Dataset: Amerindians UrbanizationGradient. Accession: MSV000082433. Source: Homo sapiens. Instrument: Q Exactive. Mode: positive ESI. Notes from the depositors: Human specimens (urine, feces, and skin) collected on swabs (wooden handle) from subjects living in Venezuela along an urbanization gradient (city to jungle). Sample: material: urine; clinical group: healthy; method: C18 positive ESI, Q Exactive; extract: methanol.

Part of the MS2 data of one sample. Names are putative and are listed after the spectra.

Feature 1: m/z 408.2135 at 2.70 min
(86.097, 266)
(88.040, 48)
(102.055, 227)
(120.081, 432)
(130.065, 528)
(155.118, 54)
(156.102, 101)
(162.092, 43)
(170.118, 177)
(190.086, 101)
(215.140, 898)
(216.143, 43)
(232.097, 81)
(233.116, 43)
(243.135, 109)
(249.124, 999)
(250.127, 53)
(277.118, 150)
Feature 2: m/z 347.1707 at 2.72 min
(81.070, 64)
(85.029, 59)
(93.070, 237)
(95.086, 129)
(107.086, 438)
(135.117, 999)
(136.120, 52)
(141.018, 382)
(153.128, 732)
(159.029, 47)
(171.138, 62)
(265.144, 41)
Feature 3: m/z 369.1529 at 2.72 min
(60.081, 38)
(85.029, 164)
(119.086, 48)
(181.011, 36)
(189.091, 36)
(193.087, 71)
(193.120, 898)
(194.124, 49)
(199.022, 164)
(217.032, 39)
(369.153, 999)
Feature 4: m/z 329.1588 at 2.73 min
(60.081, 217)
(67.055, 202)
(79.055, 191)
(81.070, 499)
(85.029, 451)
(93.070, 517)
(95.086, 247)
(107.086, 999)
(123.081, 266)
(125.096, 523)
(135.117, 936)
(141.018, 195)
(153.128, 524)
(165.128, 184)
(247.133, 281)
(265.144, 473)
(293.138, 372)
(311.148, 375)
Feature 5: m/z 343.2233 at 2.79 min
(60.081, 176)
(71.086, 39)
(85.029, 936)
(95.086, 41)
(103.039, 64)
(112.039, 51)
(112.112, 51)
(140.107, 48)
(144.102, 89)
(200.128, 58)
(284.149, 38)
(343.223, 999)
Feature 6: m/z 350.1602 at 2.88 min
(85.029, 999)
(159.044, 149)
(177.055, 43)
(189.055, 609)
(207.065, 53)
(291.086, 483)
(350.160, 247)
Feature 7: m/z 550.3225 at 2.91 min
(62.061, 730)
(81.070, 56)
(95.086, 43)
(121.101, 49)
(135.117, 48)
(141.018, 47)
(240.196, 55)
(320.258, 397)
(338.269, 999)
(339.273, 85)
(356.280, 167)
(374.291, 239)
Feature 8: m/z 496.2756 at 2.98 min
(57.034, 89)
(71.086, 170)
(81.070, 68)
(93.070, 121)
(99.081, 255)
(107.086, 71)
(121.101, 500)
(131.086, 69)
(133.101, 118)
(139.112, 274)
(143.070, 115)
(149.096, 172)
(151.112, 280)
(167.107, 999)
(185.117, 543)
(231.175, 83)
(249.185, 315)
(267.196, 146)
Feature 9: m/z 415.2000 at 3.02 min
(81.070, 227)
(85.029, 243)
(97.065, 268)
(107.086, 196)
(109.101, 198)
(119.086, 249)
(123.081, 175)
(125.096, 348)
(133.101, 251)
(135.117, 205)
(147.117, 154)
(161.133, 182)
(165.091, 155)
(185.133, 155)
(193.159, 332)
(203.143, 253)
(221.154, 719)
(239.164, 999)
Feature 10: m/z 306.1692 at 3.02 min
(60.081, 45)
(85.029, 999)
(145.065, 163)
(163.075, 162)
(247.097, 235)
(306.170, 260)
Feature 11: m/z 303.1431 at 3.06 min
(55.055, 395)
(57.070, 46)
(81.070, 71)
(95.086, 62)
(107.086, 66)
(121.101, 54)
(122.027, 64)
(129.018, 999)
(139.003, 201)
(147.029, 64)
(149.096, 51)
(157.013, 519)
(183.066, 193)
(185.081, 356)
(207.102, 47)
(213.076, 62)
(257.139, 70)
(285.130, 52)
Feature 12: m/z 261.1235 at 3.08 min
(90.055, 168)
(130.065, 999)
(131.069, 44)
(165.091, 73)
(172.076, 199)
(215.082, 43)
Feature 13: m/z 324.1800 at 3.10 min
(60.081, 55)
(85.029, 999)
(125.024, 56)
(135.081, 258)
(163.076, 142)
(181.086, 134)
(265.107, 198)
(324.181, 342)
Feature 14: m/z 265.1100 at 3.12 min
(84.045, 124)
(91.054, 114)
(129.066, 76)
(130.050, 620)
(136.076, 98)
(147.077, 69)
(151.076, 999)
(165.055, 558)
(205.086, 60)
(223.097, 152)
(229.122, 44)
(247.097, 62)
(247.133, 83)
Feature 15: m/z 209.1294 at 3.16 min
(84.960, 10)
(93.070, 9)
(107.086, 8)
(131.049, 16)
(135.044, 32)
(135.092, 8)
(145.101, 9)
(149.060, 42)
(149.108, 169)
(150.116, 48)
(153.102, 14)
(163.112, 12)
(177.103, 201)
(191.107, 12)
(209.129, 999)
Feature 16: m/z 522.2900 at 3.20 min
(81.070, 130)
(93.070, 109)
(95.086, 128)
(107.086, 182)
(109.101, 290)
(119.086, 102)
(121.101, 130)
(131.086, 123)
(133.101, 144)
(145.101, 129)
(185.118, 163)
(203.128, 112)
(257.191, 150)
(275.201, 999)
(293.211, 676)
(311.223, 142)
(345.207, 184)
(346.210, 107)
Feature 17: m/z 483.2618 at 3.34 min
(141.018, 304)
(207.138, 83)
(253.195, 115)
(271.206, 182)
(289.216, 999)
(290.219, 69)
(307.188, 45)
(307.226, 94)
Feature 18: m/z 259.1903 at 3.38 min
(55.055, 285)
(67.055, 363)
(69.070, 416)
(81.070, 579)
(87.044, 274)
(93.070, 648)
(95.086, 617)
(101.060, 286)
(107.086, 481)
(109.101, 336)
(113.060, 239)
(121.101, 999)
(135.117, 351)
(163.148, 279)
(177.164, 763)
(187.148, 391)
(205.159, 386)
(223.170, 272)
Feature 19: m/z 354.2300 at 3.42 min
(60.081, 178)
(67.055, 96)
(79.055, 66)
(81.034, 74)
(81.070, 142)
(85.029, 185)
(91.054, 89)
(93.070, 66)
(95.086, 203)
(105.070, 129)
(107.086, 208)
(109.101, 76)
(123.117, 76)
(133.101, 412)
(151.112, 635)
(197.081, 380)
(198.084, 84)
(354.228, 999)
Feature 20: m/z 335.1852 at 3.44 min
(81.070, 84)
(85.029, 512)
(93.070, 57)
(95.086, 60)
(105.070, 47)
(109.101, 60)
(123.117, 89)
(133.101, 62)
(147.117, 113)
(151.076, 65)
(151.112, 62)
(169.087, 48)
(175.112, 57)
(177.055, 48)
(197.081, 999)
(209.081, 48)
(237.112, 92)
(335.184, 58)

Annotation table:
1 (408.2135): C20H30N3O6+; most likely C20H29N3O6 as [M+H]+. No structure assigned. Likely class: Polypeptides.
Fragment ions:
  277.118 = C14H17N2O4+ (C6H13NO2 lost)
  249.124 = C13H17N2O3+ (C7H13NO3 lost)
  243.135 = C11H19N2O4+ (C9H11NO2 lost)
  232.097 = C13H14NO3+ (C7H16N2O3 lost)
  215.140 = C10H19N2O3+ (C10H11NO3 lost)
  190.086 = C11H12NO2+
  170.118 = C9H16NO2+
  162.092 = C10H12NO+
  156.102 = C8H14NO2+
  155.118 = C8H15N2O+
  130.065 = C9H8N+
  120.081 = C8H10N+
  102.055 = C4H8NO2+
  88.040 = C3H6NO2+
  86.097 = C5H12N+
2 (347.1707): C16H27O8+; most likely C16H26O8 as [M+H]+. No structure assigned. Estimated probability 0.86.
Fragment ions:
  265.144 = C15H21O4+ (CH6O4 lost)
  171.138 = C10H19O2+ (C6H8O6 lost)
  159.029 = C6H7O5+ (C10H20O3 lost)
  153.128 = C10H17O+ (C6H10O7 lost)
  141.018 = C6H5O4+
  135.117 = C10H15+
  107.086 = C8H11+
  95.086 = C7H11+
  93.070 = C7H9+
  85.029 = C4H5O2+
  81.070 = C6H9+
3 (369.1529): C16H26NaO8+; most likely C16H26O8 as [M+Na]+. No structure assigned. Estimated probability 0.91.
Fragment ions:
  369.153 = precursor
  217.032 = C6H10NaO7+ (C10H16O lost)
  199.022 = C6H8NaO6+ (C10H18O2 lost)
  193.120 = C10H18NaO2+ (C6H8O6 lost)
  193.087 = C11H13O3+ (C5H13NaO5 lost)
  189.091 = C12H13O2+ (C4H13NaO6 lost)
  181.011 = C6H6NaO5+ (C10H20O3 lost)
  119.086 = C9H11+
  85.029 = C4H5O2+
4 (329.1588): Composition C16H25O7+; not identified further.
Fragment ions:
  311.148 = C16H23O6+ (H2O lost)
  293.138 = C16H21O5+ (2 H2O lost)
  265.144 = C15H21O4+ (CH2O2 + H2O lost)
  247.133 = C15H19O3+ (CH6O4 lost)
  165.128 = C11H17O+ (C5H8O6 lost)
  153.128 = C10H17O+ (C6H8O6 lost)
  141.018 = C6H5O4+ (C10H20O3 lost)
  135.117 = C10H15+ (C6H10O7 lost)
  125.096 = C8H13O+
  123.081 = C8H11O+
  107.086 = C8H11+
  95.086 = C7H11+
  93.070 = C7H9+
  85.029 = C4H5O2+
  81.070 = C6H9+
  79.055 = C6H7+
  67.055 = C5H7+
5 (343.2233): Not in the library, but it fragments like CAR 8:1 offset by +57.0215 = +C2H3NO. Ion C17H31N2O5+, neutral C17H30N2O5. The formula is firmer than the structure.
Fragment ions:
  343.223 = precursor
  284.149 = C14H22NO5+ (C3H9N lost)
  200.128 = C10H18NO3+ (C7H13NO2 lost)
  144.102 = C7H14NO2+ (C10H17NO3 lost)
  112.039 = C5H6NO2+
  85.029 = C4H5O2+
  60.081 = C3H10N+
6 (350.1602): Composition C18H24NO6+; not identified further.
Fragment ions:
  350.160 = precursor
  291.086 = C15H15O6+ (C3H9N lost)
  207.065 = C11H11O4+ (C7H13NO2 lost)
  189.055 = C11H9O3+ (C7H15NO3 lost)
  177.055 = C10H9O3+ (C8H15NO3 lost)
  159.044 = C10H7O2+ (C8H17NO4 lost)
  85.029 = C4H5O2+
7 (550.3225): Composition C26H48NO11+; not identified further.
Fragment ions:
  374.291 = C20H40NO5+ (C6H8O6 lost)
  356.280 = C20H38NO4+ (C6H10O7 lost)
  338.269 = C20H36NO3+
  320.258 = C20H34NO2+
  240.196 = C14H26NO2+
  141.018 = C6H5O4+
  135.117 = C10H15+
  121.101 = C9H13+
  95.086 = C7H11+
  81.070 = C6H9+
  62.061 = C2H8NO+
8 (496.2756): C22H42NO11+; most likely C22H38O11 as [M+NH4]+. No structure assigned. Estimated probability 0.98.
Fragment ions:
  267.196 = C16H27O3+
  249.185 = C16H25O2+
  231.175 = C16H23O+
  185.117 = C10H17O3+
  167.107 = C10H15O2+
  151.112 = C10H15O+
  149.096 = C10H13O+
  143.070 = C7H11O3+
  139.112 = C9H15O+
  133.101 = C10H13+
  131.086 = C10H11+
  121.101 = C9H13+
  107.086 = C8H11+
  99.081 = C6H11O+
  93.070 = C7H9+
  81.070 = C6H9+
  71.086 = C5H11+
  57.034 = C3H5O+
9 (415.2000): Composition C20H31O9+; not identified further.
Fragment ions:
  239.164 = C14H23O3+ (C6H8O6 lost)
  221.154 = C14H21O2+ (C6H10O7 lost)
  203.143 = C14H19O+
  193.159 = C13H21O+
  185.133 = C14H17+
  165.091 = C10H13O2+
  161.133 = C12H17+
  147.117 = C11H15+
  135.117 = C10H15+
  133.101 = C10H13+
  125.096 = C8H13O+
  123.081 = C8H11O+
  119.086 = C9H11+
  109.101 = C8H13+
  107.086 = C8H11+
  97.065 = C6H9O+
  85.029 = C4H5O2+
  81.070 = C6H9+
10 (306.1692): Composition C17H24NO4+; not identified further.
Fragment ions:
  306.170 = precursor
  247.097 = C14H15O4+ (C3H9N lost)
  163.075 = C10H11O2+ (C7H13NO2 lost)
  145.065 = C10H9O+ (C7H15NO3 lost)
  85.029 = C4H5O2+
  60.081 = C3H10N+
11 (303.1431): C14H23O7+; most likely C14H22O7 as [M+H]+. No structure assigned. Likely class: Carboxylic acids and derivatives.
Fragment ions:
  257.139 = C13H21O5+ (CH2O2 lost)
  213.076 = C10H13O5+ (C4H10O2 lost)
  207.102 = C12H15O3+ (C2H8O4 lost)
  185.081 = C9H13O4+ (C5H10O3 lost)
  183.066 = C9H11O4+ (C5H12O3 lost)
  157.013 = C6H5O5+ (C8H18O2 lost)
  149.096 = C10H13O+ (C4H10O6 lost)
  147.029 = C5H7O5+ (C9H16O2 lost)
  129.018 = C5H5O4+ (C9H18O3 lost)
  121.101 = C9H13+ (C5H10O7 lost)
  107.086 = C8H11+ (C6H12O7 lost)
  95.086 = C7H11+
  81.070 = C6H9+
  57.070 = C4H9+
  55.055 = C4H7+
12 (261.1235): Composition C14H17N2O3+; not identified further.
Fragment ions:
  215.082 = C12H11N2O2+ (C2H6O lost)
  172.076 = C11H10NO+ (C3H7NO2 lost)
  165.091 = C10H13O2+ (C4H4N2O lost)
  130.065 = C9H8N+ (C5H9NO3 lost)
  90.055 = C3H8NO2+ (C11H9NO lost)
13 (324.1800): Composition C17H26NO5+; not identified further. Estimated probability 0.94.
Fragment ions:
  324.181 = precursor
  265.107 = C14H17O5+ (C3H9N lost)
  181.086 = C10H13O3+ (C7H13NO2 lost)
  163.076 = C10H11O2+ (C7H15NO3 lost)
  135.081 = C9H11O+ (C8H15NO4 lost)
  125.024 = C6H5O3+ (C11H21NO2 lost)
  85.029 = C4H5O2+
  60.081 = C3H10N+
14 (265.1100): Composition C11H21O5S+; not identified further. This ion alone may not settle the call. Estimated probability 0.95.
Fragment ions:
  165.055 = C9H9O3+ (C2H12O2S lost)
  151.076 = C9H11O2+ (C2H10O3S lost)
  91.054 = C7H7+ (C4H14O5S lost)
15 (209.1294): Composition C11H17N2O2+; not identified further. Estimated probability 0.97.
Fragment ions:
  209.129 = precursor
  177.103 = C10H13N2O+ (CH4O lost)
  153.102 = C8H13N2O+ (C3H4O lost)
  150.116 = C9H14N2+•
  149.108 = C9H13N2+ (C2H4O2 lost)
  149.060 = C9H9O2+ (C2H8N2 lost)
  135.092 = C8H11N2+ (C3H6O2 lost)
  135.044 = C8H7O2+ (C3H10N2 lost)
  131.049 = C9H7O+ (C2H10N2O lost)
  107.086 = C8H11+ (C3H6N2O2 lost)
  93.070 = C7H9+ (C4H8N2O2 lost)
16 (522.2900): C24H44NO11+; most likely C24H40O11 as [M+NH4]+. No structure assigned. Likely class: Fatty Acyls. Estimated probability 0.97.
Fragment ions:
  345.207 = C21H29O4+ (C3H15NO7 lost)
  311.223 = C18H31O4+
  293.211 = C18H29O3+
  275.201 = C18H27O2+
  257.191 = C18H25O+
  203.128 = C10H19O4+
  185.118 = C10H17O3+
  145.101 = C11H13+
  133.101 = C10H13+
  131.086 = C10H11+
  121.101 = C9H13+
  119.086 = C9H11+
  109.101 = C8H13+
  107.086 = C8H11+
  95.086 = C7H11+
  93.070 = C7H9+
  81.070 = C6H9+
17 (483.2618): Ion formula probably C25H39O9+. Estimated probability 0.57.
Fragment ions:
  307.226 = C19H31O3+ (C6H8O6 lost)
  289.216 = C19H29O2+ (C6H10O7 lost)
  271.206 = C19H27O+
  253.195 = C19H25+
  207.138 = C13H19O2+
  141.018 = C6H5O4+
Ranked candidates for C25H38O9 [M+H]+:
  11-beta-hydroxyandrosterone-3-glucuronide, CC12CC(O)C3C(CCC4CC(OC5OC(C(=O)O)C(O)C(O)C5O)CCC43C)C1CCC2=O 40%
  something else 60%
18 (259.1903): Composition C14H27O4+; not identified further.
Fragment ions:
  223.170 = C14H23O2+ (2 H2O lost)
  205.159 = C14H21O+ (3 H2O lost)
  187.148 = C14H19+ (H8O4 lost)
  177.164 = C13H21+ (CH6O4 lost)
  163.148 = C12H19+ (C2H8O4 lost)
  135.117 = C10H15+ (C4H12O4 lost)
  121.101 = C9H13+ (C5H14O4 lost)
  113.060 = C6H9O2+ (C8H18O2 lost)
  109.101 = C8H13+ (C6H14O4 lost)
  107.086 = C8H11+ (C6H16O4 lost)
  101.060 = C5H9O2+ (C9H18O2 lost)
  95.086 = C7H11+ (C7H16O4 lost)
  93.070 = C7H9+ (C7H18O4 lost)
  87.044 = C4H7O2+ (C10H20O2 lost)
  81.070 = C6H9+ (C8H18O4 lost)
  69.070 = C5H9+ (C9H18O4 lost)
  67.055 = C5H7+ (C9H20O4 lost)
  55.055 = C4H7+
19 (354.2300): C19H32NO5+; most likely C19H31NO5 as [M+H]+. No structure assigned.
Fragment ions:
  354.228 = precursor
  197.081 = C10H13O4+ (C9H19NO lost)
  151.112 = C10H15O+
  133.101 = C10H13+
  123.117 = C9H15+
  109.101 = C8H13+
  107.086 = C8H11+
  105.070 = C8H9+
  95.086 = C7H11+
  93.070 = C7H9+
  91.054 = C7H7+
  85.029 = C4H5O2+
  81.070 = C6H9+
  81.034 = C5H5O+
  79.055 = C6H7+
  67.055 = C5H7+
  60.081 = C3H10N+
Ranked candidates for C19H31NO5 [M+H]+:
  CCC=CCC1C(=O)CCC1CC(=O)OC(CC(=O)[O-])C[N+](C)(C)C (in silico) 18%
  something else 82%
20 (335.1852): Composition C19H27O5+; not identified further.
Fragment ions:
  335.184 = precursor
  237.112 = C13H17O4+ (C6H10O lost)
  209.081 = C11H13O4+ (C8H14O lost)
  197.081 = C10H13O4+ (C9H14O lost)
  177.055 = C10H9O3+ (C9H18O2 lost)
  175.112 = C12H15O+ (C7H12O4 lost)
  169.087 = C9H13O3+ (C10H14O2 lost)
  151.112 = C10H15O+ (C9H12O4 lost)
  151.076 = C9H11O2+ (C10H16O3 lost)
  147.117 = C11H15+ (C8H12O5 lost)
  133.101 = C10H13+
  123.117 = C9H15+
  109.101 = C8H13+
  105.070 = C8H9+
  95.086 = C7H11+
  93.070 = C7H9+
  85.029 = C4H5O2+
  81.070 = C6H9+
